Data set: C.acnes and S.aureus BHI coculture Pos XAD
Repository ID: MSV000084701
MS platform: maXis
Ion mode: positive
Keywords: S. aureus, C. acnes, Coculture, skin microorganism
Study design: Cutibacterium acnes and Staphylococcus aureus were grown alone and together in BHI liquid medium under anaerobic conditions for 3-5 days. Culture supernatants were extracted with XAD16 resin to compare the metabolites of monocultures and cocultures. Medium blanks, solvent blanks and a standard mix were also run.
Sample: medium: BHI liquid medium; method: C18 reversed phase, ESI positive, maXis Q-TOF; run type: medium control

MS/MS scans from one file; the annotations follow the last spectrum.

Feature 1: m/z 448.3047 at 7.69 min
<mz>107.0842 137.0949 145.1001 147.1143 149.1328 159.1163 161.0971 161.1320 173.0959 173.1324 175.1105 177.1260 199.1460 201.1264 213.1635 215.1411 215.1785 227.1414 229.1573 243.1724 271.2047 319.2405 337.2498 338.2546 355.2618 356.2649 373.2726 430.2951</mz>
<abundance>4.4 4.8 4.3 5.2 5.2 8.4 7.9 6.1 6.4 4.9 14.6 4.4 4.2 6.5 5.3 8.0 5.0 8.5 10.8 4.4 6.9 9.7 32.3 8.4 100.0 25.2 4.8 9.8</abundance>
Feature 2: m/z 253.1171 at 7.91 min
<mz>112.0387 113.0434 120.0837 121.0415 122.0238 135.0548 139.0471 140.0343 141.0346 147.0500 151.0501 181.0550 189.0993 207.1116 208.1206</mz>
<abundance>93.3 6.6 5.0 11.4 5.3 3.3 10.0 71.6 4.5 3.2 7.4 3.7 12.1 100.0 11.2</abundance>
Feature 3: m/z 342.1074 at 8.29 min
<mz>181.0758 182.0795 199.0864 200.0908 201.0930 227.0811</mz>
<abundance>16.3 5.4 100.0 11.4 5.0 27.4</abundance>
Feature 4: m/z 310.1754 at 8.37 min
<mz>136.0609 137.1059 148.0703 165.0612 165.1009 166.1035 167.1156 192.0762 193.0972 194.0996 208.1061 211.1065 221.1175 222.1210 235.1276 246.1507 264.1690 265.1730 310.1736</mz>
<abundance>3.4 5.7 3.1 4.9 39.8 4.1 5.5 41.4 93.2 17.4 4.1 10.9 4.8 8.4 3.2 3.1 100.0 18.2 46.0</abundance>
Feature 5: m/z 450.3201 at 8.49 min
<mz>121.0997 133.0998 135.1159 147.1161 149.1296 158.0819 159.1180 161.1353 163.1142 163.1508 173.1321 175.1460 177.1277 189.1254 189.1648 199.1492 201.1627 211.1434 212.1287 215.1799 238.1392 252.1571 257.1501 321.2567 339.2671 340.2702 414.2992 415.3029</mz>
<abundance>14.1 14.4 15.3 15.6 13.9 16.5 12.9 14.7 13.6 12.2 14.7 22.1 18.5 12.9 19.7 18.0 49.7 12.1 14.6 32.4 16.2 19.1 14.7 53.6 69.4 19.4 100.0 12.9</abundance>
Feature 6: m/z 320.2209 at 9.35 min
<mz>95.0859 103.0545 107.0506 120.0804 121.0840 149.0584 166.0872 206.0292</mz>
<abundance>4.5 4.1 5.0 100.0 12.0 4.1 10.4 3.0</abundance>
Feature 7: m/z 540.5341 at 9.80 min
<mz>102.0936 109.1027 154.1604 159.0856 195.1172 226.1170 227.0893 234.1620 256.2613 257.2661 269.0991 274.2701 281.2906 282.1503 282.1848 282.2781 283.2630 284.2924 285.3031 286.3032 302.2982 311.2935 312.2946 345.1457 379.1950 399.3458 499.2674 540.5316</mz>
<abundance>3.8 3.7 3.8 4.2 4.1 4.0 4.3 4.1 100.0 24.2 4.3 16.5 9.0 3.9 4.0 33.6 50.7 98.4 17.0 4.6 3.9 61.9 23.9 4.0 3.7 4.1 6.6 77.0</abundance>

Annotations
1 (448.3047): The ion is C26H42NO5+.
Assigned peaks: m/z 430.2951 C26H40NO4+; m/z 373.2726 C24H37O3+; m/z 355.2618 C24H35O2+; m/z 337.2498 C24H33O+; m/z 319.2405 C24H31+; m/z 271.2047 C19H27O+; m/z 243.1724 C17H23O+; m/z 229.1573 C16H21O+; m/z 227.1414 C16H19O+; m/z 215.1785 C16H23+; m/z 215.1411 C15H19O+; m/z 213.1635 C16H21+; m/z 201.1264 C14H17O+; m/z 177.1260 C12H17O+; m/z 175.1105 C12H15O+; m/z 173.1324 C13H17+; m/z 173.0959 C12H13O+; m/z 161.1320 C12H17+; m/z 159.1163 C12H15+; m/z 149.1328 C11H17+; m/z 145.1001 C11H13+; m/z 137.0949 C9H13O+; m/z 107.0842 C8H11+
2 (253.1171): Likely formula C12H16N2O4 ([M+H]+, ion C12H17N2O4+). Class: Carboxylic acids and derivatives.
Structure candidates for C12H16N2O4 [M+H]+, most likely first: CC(C)CC(NC(=O)c1cccc(=O)[nH]1)C(=O)O: 0.07; CC(C)CC(NC(=O)c1ncccc1O)C(=O)O (in silico): 0.05; CCC(C)C(NC(=O)c1ncccc1O)C(=O)O: 0.03; other: 0.85
Assigned peaks: m/z 208.1206 C11H16N2O2+•; m/z 207.1116 C11H15N2O2+; m/z 151.0501 C7H7N2O2+; m/z 140.0343 C6H6NO3+; m/z 122.0238 C6H4NO2+; m/z 112.0387 C5H6NO2+
3 (342.1074): Likely formula C17H15N3O5 ([M+H]+, ion C17H16N3O5+).
Structure candidates for C17H15N3O5 [M+H]+, most likely first: Cc1nc(C(=O)NC(CC(=O)O)C(=O)O)cc2c1[nH]c1ccccc12 (in silico): 0.22; other: 0.78
Assigned peaks: m/z 227.0811 C13H11N2O2+; m/z 199.0864 C12H11N2O+; m/z 181.0758 C12H9N2+
4 (310.1754): Likely formula C15H23N3O4 ([M+H]+, ion C15H24N3O4+).
Assigned peaks: m/z 310.1736 C15H24N3O4+ precursor; m/z 264.1690 C14H22N3O2+; m/z 221.1175 C13H17O3+; m/z 211.1065 C10H15N2O3+; m/z 208.1061 C10H14N3O2+; m/z 193.0972 C10H13N2O2+; m/z 192.0762 C9H10N3O2+; m/z 165.1009 C9H13N2O+; m/z 137.1059 C8H13N2+
5 (450.3201): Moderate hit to Glycoursodeoxycholic acid, C12(C)CCC3C(C(O)CC4CC(O)CCC43C)C1CCC2C(C)CCC(=O)NCC(=O)O; C26H43NO5 as [M+H]+. The formula is firmer than the structure. The spectrum does not separate it from glycodeoxycholic acid (CC(CCC(=O)NCC(=O)O)C1CCC2C3CCC4CC(O)CCC4(C)C3CC(O)C12C).
Assigned peaks: m/z 414.2992 C26H40NO3+; m/z 339.2671 C24H35O+; m/z 321.2567 C24H33+; m/z 252.1571 C14H22NO3+; m/z 215.1799 C16H23+; m/z 201.1627 C15H21+; m/z 177.1277 C12H17O+; m/z 173.1321 C13H17+; m/z 147.1161 C11H15+; m/z 135.1159 C10H15+; m/z 133.0998 C10H13+; m/z 121.0997 C9H13+
6 (320.2209): Neutral formula C19H29NO3 ([M+H]+); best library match Phe-C10:0, SMILES CCCCCCCCCC(=O)NC(Cc1ccccc1)C(=O)O.
Assigned peaks: m/z 149.0584 C9H9O2+; m/z 103.0545 C8H7+; m/z 95.0859 C7H11+
7 (540.5341): The ion is C34H70NO3+.
Assigned peaks: m/z 540.5316 C34H70NO3+ precursor; m/z 311.2935 C20H39O2+; m/z 284.2924 C18H38NO+; m/z 283.2630 C18H35O2+; m/z 282.2781 C18H36NO+; m/z 256.2613 C16H34NO+
